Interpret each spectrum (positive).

spec = Spectrum(spectrum_id="S1", precursor_mz=514.2820, precursor_charge="1+", MZ=[126.0219, 147.1162, 157.1028, 159.1171, 161.1336, 185.1344, 199.1483, 208.0631, 209.1313, 211.1483, 213.1632, 225.1590, 227.1438, 253.1576, 279.1747, 317.2248, 335.2352, 336.2362, 337.2471, 353.2450, 354.2432, 371.2556, 460.2487, 462.2620, 478.2592, 496.2756, 511.3181, 512.3217], intensity=[78, 15, 17, 20, 13, 12, 20, 46, 21, 32, 12, 14, 22, 23, 13, 25, 100, 23, 27, 44, 12, 13, 20, 22, 25, 13, 41, 23], ann=["C2H8NO3S+", "C11H15+", "C12H13+", "C12H15+", "C12H17+", "", "C15H19+", "C7H14NO4S+", "C16H17+", "C16H19+", "C16H21+", "", "C16H19O+", "C18H21O+", "C20H23O+", "C24H29+", "C24H31O+", "", "", "C24H33O2+", "", "C24H35O3+", "", "", "C26H40NO5S+ (2 H2O lost)", "C26H42NO6S+ (H2O lost)", "", ""])
Ion C26H44NO7S+, likely [M+H]+ of C26H43NO7S; structure open. Likely class: Steroids and steroid derivatives. Estimated probability 0.92. Observed at 240 s.
Candidates for C26H43NO7S [M+H]+, with the chance of each: 7-oxo-taurodeoxycholate, CC(CCC(=O)NCCS(=O)(=O)O)C1CCC2C3C(=O)CC4CC(O)CCC4(C)C3CC(O)C12C, p=0.49; CC(CCC(=O)NCCS(=O)(=O)O)C1CCC23C4C(CC(O)C12C)C1(C)CCC(O)CC1CC43O, p=0.03; something else, p=0.48

spec = Spectrum(spectrum_id="S2", precursor_mz=899.6342, precursor_charge="1+", MZ=[321.2549, 337.2523, 339.2663, 412.2837, 413.2880, 414.2981, 415.3008, 416.3062, 428.2789, 430.2928, 431.2953, 432.3067, 446.2876, 448.3029, 450.3184], intensity=[5, 6, 13, 14, 5, 100, 30, 5, 6, 24, 8, 13, 5, 9, 6], ann=["", "", "", "C26H38NO3+", "", "", "", "", "C26H38NO4+", "", "", "", "", "", ""])
Ion formula C52H87N2O10+; adduct and structure open. Likely class: Steroids and steroid derivatives. Estimated probability 1.00. Observed at 280 s.

spec = Spectrum(spectrum_id="S3", precursor_mz=430.2936, precursor_charge="1+", MZ=[119.0861, 145.1003, 147.1169, 157.0993, 159.1168, 161.1295, 171.1177, 173.1336, 185.1313, 189.1271, 199.1479, 201.1640, 211.1467, 213.1647, 223.1493, 225.1636, 227.1768, 229.1590, 241.1585, 243.1758, 309.2543, 319.2424, 320.2468, 337.2499, 338.2565, 355.2611, 356.2645, 412.2855], intensity=[11, 18, 12, 10, 43, 16, 12, 15, 12, 10, 18, 9, 18, 11, 9, 16, 10, 13, 13, 9, 13, 55, 16, 100, 26, 48, 10, 10], ann=["C9H11+", "C11H13+", "C11H15+", "", "C12H15+", "", "C13H15+", "C13H17+", "C14H17+", "C13H17O+", "C15H19+", "C15H21+", "C16H19+", "C16H21+", "C17H19+", "C17H21+", "", "C16H21O+", "C17H21O+", "C17H23O+", "", "C24H31+", "", "C24H33O+ (C2H7NO3 lost)", "", "C24H35O2+ (C2H5NO2 lost)", "", "C26H38NO3+ (H2O lost)"])
Ion formula C26H40NO4+; adduct and structure open. Likely class: Steroids and steroid derivatives. Estimated probability 0.99. Observed at 285 s.

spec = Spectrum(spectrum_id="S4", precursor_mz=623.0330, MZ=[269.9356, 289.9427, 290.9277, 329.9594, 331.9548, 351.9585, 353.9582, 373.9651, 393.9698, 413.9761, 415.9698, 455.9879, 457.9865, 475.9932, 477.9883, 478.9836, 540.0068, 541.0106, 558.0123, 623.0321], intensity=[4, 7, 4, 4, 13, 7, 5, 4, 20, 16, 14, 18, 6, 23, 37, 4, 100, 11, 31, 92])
Not annotated. Observed at 295 s.

spec = Spectrum(spectrum_id="S5", precursor_mz=391.2828, precursor_charge="1+", MZ=[105.0725, 107.0848, 121.1018, 131.0878, 133.1025, 135.1178, 145.1016, 147.1175, 149.1299, 159.1172, 161.1315, 167.1068, 173.1321, 175.1478, 185.1333, 187.1382, 189.1622, 199.1458, 201.1622, 203.1792, 211.1457, 213.1646, 225.1637, 227.1807, 255.2085, 257.2238, 319.1480, 355.2596], intensity=[20, 35, 24, 27, 44, 26, 33, 64, 27, 33, 41, 26, 35, 37, 27, 21, 26, 20, 28, 29, 22, 41, 19, 25, 100, 40, 24, 59], ann=["", "C8H11+", "C9H13+", "", "C10H13+", "C10H15+", "C11H13+", "C11H15+", "", "C12H15+", "C12H17+", "C10H15O2+", "C13H17+", "C13H19+", "C14H17+", "", "C14H21+", "", "C15H21+", "C15H23+", "", "C16H21+", "", "C17H23+", "C19H27+", "C19H29+", "", "C24H35O2+ (2 H2O lost)"])
Ion formula C24H39O4+; adduct and structure open. Likely class: Steroids and steroid derivatives. Estimated probability 0.95. Observed at 299 s.

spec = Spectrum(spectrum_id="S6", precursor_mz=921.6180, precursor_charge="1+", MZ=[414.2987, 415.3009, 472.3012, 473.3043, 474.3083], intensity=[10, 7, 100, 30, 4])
Ion formula C52H86N2NaO10+; adduct and structure open. Likely class: Steroids and steroid derivatives. Estimated probability 0.99. Observed at 302 s.

spec = Spectrum(spectrum_id="S7", precursor_mz=916.6597, precursor_charge="1+", MZ=[339.2653, 414.2971, 415.2993, 416.3072, 428.3116, 432.3087, 433.3118, 446.3266, 450.3180, 451.3255, 472.3020], intensity=[4, 100, 28, 5, 5, 58, 17, 4, 22, 7, 57], ann=["", "", "", "C28H38N3+", "", "", "", "", "", "", ""])
Ion formula C52H90N3O10+; adduct and structure open. This ion alone may not settle the call. Estimated probability 0.97. Observed at 302 s.

spec = Spectrum(spectrum_id="S8", precursor_mz=781.5616, precursor_charge="1+", MZ=[247.1663, 337.2511, 338.2557, 355.2619, 356.2636, 373.2732, 374.2759, 391.2818, 414.3047], intensity=[4, 30, 7, 100, 22, 64, 19, 11, 4], ann=["", "C24H33O+", "", "C24H35O2+", "", "C24H37O3+", "", "C24H39O4+", ""])
Ion formula C48H77O8+; adduct and structure open. Likely class: Steroids and steroid derivatives. Estimated probability 1.00. Observed at 319 s.

spec = Spectrum(spectrum_id="S9", precursor_mz=428.2786, precursor_charge="1+", MZ=[105.0704, 107.0855, 121.1011, 133.1010, 135.1153, 145.1012, 147.1171, 149.1351, 157.1036, 159.1169, 161.1336, 163.1094, 173.1317, 175.1490, 177.1281, 185.1338, 187.1478, 199.1482, 201.1630, 213.1651, 217.1584, 253.1941, 255.2108, 271.2042, 335.2377, 353.2431, 411.3235, 428.2771], intensity=[46, 58, 49, 54, 50, 46, 94, 49, 46, 100, 100, 49, 82, 79, 52, 58, 77, 96, 53, 57, 90, 80, 74, 81, 58, 74, 49, 50], ann=["C8H9+", "C8H11+", "C9H13+", "C10H13+", "C10H15+", "C11H13+", "C11H15+", "", "", "C12H15+", "C12H17+", "", "C13H17+", "C13H19+", "C12H17O+", "C14H17+", "C14H19+", "C15H19+", "C15H21+", "C16H21+", "C15H21O+", "C19H25+", "C19H27+", "C19H27O+", "C24H31O+ (C2H7NO3 lost)", "", "", "C26H38NO4+ (precursor)"])
Ion formula probably C26H38NO4+. Estimated probability 0.70. Observed at 323 s.

spec = Spectrum(spectrum_id="S10", precursor_mz=383.3288, precursor_charge="1+", MZ=[105.0697, 107.0863, 119.0863, 121.1024, 133.1014, 135.1160, 145.1000, 147.1171, 149.1320, 157.1016, 159.1178, 161.1322, 171.1181, 173.1327, 185.1329, 187.1487, 199.1446, 201.1635, 213.1645, 215.1814, 227.1819, 231.1778, 253.1930, 255.2094, 257.2246, 271.2433, 365.3191, 383.3247], intensity=[45, 68, 47, 47, 45, 37, 75, 52, 33, 36, 100, 68, 38, 88, 46, 65, 55, 96, 92, 58, 51, 39, 34, 58, 57, 35, 70, 41], ann=["C8H9+", "C8H11+", "C9H11+", "C9H13+", "C10H13+", "C10H15+", "C11H13+", "C11H15+", "C11H17+", "C12H13+", "C12H15+", "C12H17+", "C13H15+", "C13H17+", "C14H17+", "C14H19+", "", "C15H21+", "C16H21+", "C16H23+", "C17H23+", "", "C19H25+", "C19H27+", "C19H29+", "C20H31+", "C27H41+ (H2O lost)", ""])
Ion formula C27H43O+; adduct and structure open. Likely class: Steroids and steroid derivatives. Estimated probability 1.00. Observed at 326 s.

spec = Spectrum(spectrum_id="S11", precursor_mz=401.3387, precursor_charge="1+", MZ=[107.0838, 109.1019, 121.1004, 127.1136, 133.0990, 135.1160, 145.1004, 147.1169, 159.1190, 161.1334, 171.1166, 173.1317, 175.1448, 187.1473, 189.1619, 199.1449, 201.1634, 203.1775, 215.1775, 227.1779, 229.1967, 253.1949, 255.2101, 256.2136, 273.2196, 363.3019, 381.3173, 383.3278], intensity=[25, 28, 22, 16, 30, 33, 27, 53, 44, 54, 17, 34, 18, 27, 26, 23, 45, 21, 35, 22, 21, 22, 100, 28, 58, 21, 33, 28], ann=["", "C8H13+", "C9H13+", "C8H15O+", "", "C10H15+", "C11H13+", "C11H15+", "", "C12H17+", "C13H15+", "C13H17+", "", "C14H19+", "C14H21+", "", "C15H21+", "C15H23+", "C16H23+", "C17H23+", "C17H25+", "", "C19H27+", "", "C19H29O+", "", "", "C27H43O+ (H2O lost)"])
Ion formula C27H45O2+; adduct and structure open. Likely class: Steroids and steroid derivatives. Estimated probability 0.98. Observed at 342 s.

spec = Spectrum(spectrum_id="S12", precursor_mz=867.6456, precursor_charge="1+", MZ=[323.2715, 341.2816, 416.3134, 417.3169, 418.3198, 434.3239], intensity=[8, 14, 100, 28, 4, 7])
Ion formula C52H87N2O8+; adduct and structure open. Likely class: Steroids and steroid derivatives. Estimated probability 0.98. Observed at 344 s.

spec = Spectrum(spectrum_id="S13", precursor_mz=430.2938, precursor_charge="1+", MZ=[107.0865, 119.0872, 133.1027, 135.1158, 145.1004, 147.1172, 149.1324, 159.1168, 161.1328, 173.1318, 175.1498, 177.1290, 185.1353, 187.1465, 189.1662, 199.1469, 201.1630, 203.1423, 211.1476, 213.1640, 215.1793, 229.1573, 269.2240, 271.2051, 321.2556, 339.2681, 340.2700, 414.2993], intensity=[16, 16, 19, 20, 22, 29, 21, 24, 30, 18, 19, 17, 20, 18, 20, 22, 43, 19, 24, 28, 34, 48, 18, 16, 69, 100, 18, 51], ann=["C8H11+", "C9H11+", "C10H13+", "C10H15+", "C11H13+", "C11H15+", "C11H17+", "C12H15+", "C12H17+", "C13H17+", "C13H19+", "C12H17O+", "", "C14H19+", "", "C15H19+", "C15H21+", "C14H19O+", "C16H19+", "C16H21+", "C16H23+", "C16H21O+", "C20H29+", "C19H27O+", "C24H33+", "C24H35O+ (C2H5NO3 lost)", "", ""])
Ion formula C26H40NO4+; adduct and structure open. Likely class: Steroids and steroid derivatives. Estimated probability 1.00. Observed at 347 s.

spec = Spectrum(spectrum_id="S14", precursor_mz=423.3244, precursor_charge="1+", MZ=[95.0857, 105.0702, 107.0862, 109.1002, 119.0875, 121.1011, 133.1013, 135.1166, 145.1026, 147.1166, 157.1019, 159.0819, 159.1178, 161.0993, 161.1317, 163.1488, 171.1172, 173.0971, 173.1338, 175.1466, 187.1475, 189.1635, 197.1342, 199.1462, 201.1640, 215.1415, 217.1608, 423.3242], intensity=[39, 33, 66, 33, 84, 47, 94, 44, 76, 89, 41, 53, 100, 33, 45, 33, 37, 46, 72, 58, 67, 93, 37, 45, 32, 41, 37, 46], ann=["C7H11+", "C8H9+", "C8H11+", "C8H13+", "", "C9H13+", "C10H13+", "C10H15+", "C11H13+", "C11H15+", "C12H13+", "C11H11O+", "C12H15+", "", "C12H17+", "C12H19+", "C13H15+", "C12H13O+", "C13H17+", "C13H19+", "C14H19+", "C14H21+", "C15H17+", "C15H19+", "C15H21+", "C15H19O+", "C15H21O+", "C29H43O2+ (precursor)"])
Level 4: C29H43O2+. Observed at 363 s.

spec = Spectrum(spectrum_id="S15", precursor_mz=441.3336, precursor_charge="1+", MZ=[95.0875, 105.0692, 107.0853, 119.0864, 121.1031, 131.0843, 133.1011, 135.1157, 145.1010, 147.1173, 149.1331, 157.1011, 159.1171, 161.1324, 171.1151, 173.1329, 175.1485, 185.1332, 187.1486, 189.1283, 189.1620, 199.1484, 201.1629, 203.1440, 205.1598, 213.1623, 217.1600, 231.1752], intensity=[25, 34, 40, 70, 55, 25, 69, 46, 54, 74, 29, 36, 88, 55, 24, 72, 62, 40, 100, 33, 28, 51, 40, 24, 33, 37, 35, 30], ann=["", "C8H9+", "C8H11+", "C9H11+", "", "C10H11+", "C10H13+", "C10H15+", "C11H13+", "C11H15+", "C11H17+", "C12H13+", "C12H15+", "C12H17+", "C13H15+", "C13H17+", "C13H19+", "C14H17+", "C14H19+", "C13H17O+", "C14H21+", "C15H19+", "C15H21+", "C14H19O+", "C14H21O+", "C16H21+", "C15H21O+", "C16H23O+"])
Ion formula C29H45O3+; adduct and structure open. Estimated probability 0.99. Observed at 365 s.

spec = Spectrum(spectrum_id="S16", precursor_mz=383.3288, precursor_charge="1+", MZ=[107.0854, 109.1033, 119.0876, 121.1037, 133.1029, 135.1177, 145.1053, 147.1177, 149.1326, 159.1189, 161.1339, 173.1332, 185.1361, 187.1471, 189.1640, 197.1295, 199.1465, 201.1625, 203.1781, 213.1631, 227.1779, 239.1828, 241.1908, 255.2121, 280.2166, 365.3192, 366.3253, 383.3277], intensity=[23, 30, 31, 30, 27, 24, 27, 56, 35, 66, 60, 50, 27, 44, 39, 26, 32, 63, 28, 71, 30, 29, 24, 52, 33, 100, 23, 60], ann=["C8H11+", "", "", "", "C10H13+", "C10H15+", "", "C11H15+", "C11H17+", "", "C12H17+", "C13H17+", "", "C14H19+", "C14H21+", "", "C15H19+", "C15H21+", "C15H23+", "C16H21+", "C17H23+", "", "", "C19H27+", "", "C27H41+ (H2O lost)", "", "C27H43O+ (precursor)"])
Ion formula C27H43O+; adduct and structure open. Likely class: Steroids and steroid derivatives. Estimated probability 0.99. Observed at 383 s.

spec = Spectrum(spectrum_id="S17", precursor_mz=401.3387, precursor_charge="1+", MZ=[105.0710, 107.0867, 109.1034, 119.0855, 121.1005, 123.1175, 133.1011, 135.1175, 145.0987, 147.1165, 149.1307, 159.1151, 161.1319, 163.1467, 173.1339, 175.1478, 187.1504, 201.1661, 213.1618, 215.1773, 253.1962, 254.1975, 255.2079, 257.2227, 280.2144, 365.3198, 366.3238, 383.3322], intensity=[30, 32, 55, 30, 50, 31, 53, 58, 39, 49, 31, 63, 46, 35, 52, 42, 32, 45, 30, 49, 33, 45, 43, 30, 33, 100, 34, 72], ann=["C8H9+", "C8H11+", "", "C9H11+", "C9H13+", "C9H15+", "C10H13+", "C10H15+", "", "C11H15+", "", "", "C12H17+", "C12H19+", "C13H17+", "C13H19+", "", "C15H21+", "C16H21+", "C16H23+", "", "", "", "", "", "C27H41+ (2 H2O lost)", "", "C27H43O+ (H2O lost)"])
Ion formula C27H45O2+; adduct and structure open. Likely class: Steroids and steroid derivatives. Estimated probability 1.00. Observed at 386 s.
Candidates for C27H44O2 [M+H]+, with the chance of each: alfacalcidol, C=C1C(=CC=C2CCCC3(C)C2CCC3C(C)CCCC(C)C)CC(O)CC1O, p=0.07; 25-epoxycholesterol, CC(CCC1OC1(C)C)C1CCC2C3CC=C4CC(O)CCC4(C)C3CCC12C, p=0.03; something else, p=0.90

spec = Spectrum(spectrum_id="S18", precursor_mz=450.3194, precursor_charge="1+", MZ=[133.1013, 135.1166, 147.1169, 149.1322, 158.0810, 159.1181, 161.1345, 163.1104, 175.1467, 177.1292, 185.1310, 187.1512, 199.1419, 201.1623, 211.1480, 213.1642, 215.1796, 229.1571, 255.2086, 256.2143, 273.2207, 274.2263, 319.2411, 321.2549, 337.2544, 339.2664, 355.2643, 414.2963], intensity=[29, 31, 50, 42, 53, 52, 76, 38, 52, 27, 35, 29, 31, 79, 55, 37, 61, 36, 70, 44, 70, 34, 30, 58, 47, 100, 36, 97], ann=["C10H13+", "C10H15+", "C11H15+", "C11H17+", "C7H12NO3+", "C12H15+", "", "C11H15O+", "C13H19+", "C12H17O+", "C14H17+", "", "", "C15H21+", "C16H19+", "C16H21+", "C16H23+", "C16H21O+", "", "", "", "", "", "C24H33+", "", "C24H35O+", "", "C26H40NO3+ (2 H2O lost)"])
Formula C26H43NO5, ion [M+H]+. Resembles Glycoursodeoxycholic acid (CC(CCC(=O)NCC(=O)O)C1CCC2C3C(O)CC4CC(O)CCC4(C)C3CCC12C) but not peak for peak; possibly an isomer. Alternative with the same formula: glycodeoxycholic acid (CC(CCC(=O)NCC(=O)O)C1CCC2C3CCC4CC(O)CCC4(C)C3CC(O)C12C). Belongs to Lipids and lipid-like molecules > Steroids and steroid derivatives. Observed at 389 s.

spec = Spectrum(spectrum_id="S19", precursor_mz=415.3166, precursor_charge="1+", MZ=[107.0862, 109.1012, 119.0852, 121.1025, 133.1007, 135.1192, 145.1004, 147.1190, 157.0997, 159.1167, 161.1330, 169.1053, 171.1136, 173.1351, 175.1476, 187.1483, 189.1613, 199.1477, 201.1633, 211.1467, 213.1639, 215.1779, 225.1596, 253.1936, 255.2096, 271.2045, 295.2369, 381.3134], intensity=[56, 65, 41, 40, 52, 54, 78, 47, 35, 64, 59, 35, 46, 48, 57, 38, 55, 75, 91, 61, 100, 46, 41, 61, 37, 54, 37, 92], ann=["C8H11+", "C8H13+", "C9H11+", "C9H13+", "C10H13+", "", "C11H13+", "", "C12H13+", "C12H15+", "C12H17+", "", "", "", "C13H19+", "C14H19+", "", "C15H19+", "C15H21+", "C16H19+", "C16H21+", "C16H23+", "", "C19H25+", "C19H27+", "C19H27O+", "", ""])
Ion formula probably C27H43O3+. Likely class: Steroids and steroid derivatives. Estimated probability 0.80. Observed at 391 s.

spec = Spectrum(spectrum_id="S20", precursor_mz=417.3346, precursor_charge="1+", MZ=[105.0709, 107.0861, 109.1010, 119.0855, 121.1002, 133.1003, 135.1162, 145.1017, 147.1171, 149.1321, 159.1166, 161.1315, 173.1339, 175.1469, 185.1315, 187.1485, 189.1636, 199.1481, 201.1631, 211.1440, 213.1642, 215.1759, 241.1964, 253.1939, 255.2079, 271.2049, 363.3040, 381.3121], intensity=[45, 58, 80, 39, 35, 43, 44, 71, 100, 53, 87, 82, 47, 42, 73, 56, 40, 92, 61, 39, 68, 47, 33, 46, 50, 40, 45, 81], ann=["C8H9+", "C8H11+", "C8H13+", "C9H11+", "C9H13+", "C10H13+", "C10H15+", "C11H13+", "C11H15+", "C11H17+", "C12H15+", "C12H17+", "C13H17+", "C13H19+", "C14H17+", "C14H19+", "C14H21+", "C15H19+", "C15H21+", "", "C16H21+", "", "C18H25+", "", "", "C19H27O+", "C27H39+ (3 H2O lost)", "C27H41O+ (2 H2O lost)"])
Ion formula C27H45O3+; adduct and structure open. Likely class: Steroids and steroid derivatives. Estimated probability 1.00. Observed at 392 s.

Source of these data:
Source given for the study: animalia
Acquired on: maXis
Preparation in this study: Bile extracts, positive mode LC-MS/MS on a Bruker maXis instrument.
Method: positive mode LC-MS/MS, maXis
Material: bile
Dataset: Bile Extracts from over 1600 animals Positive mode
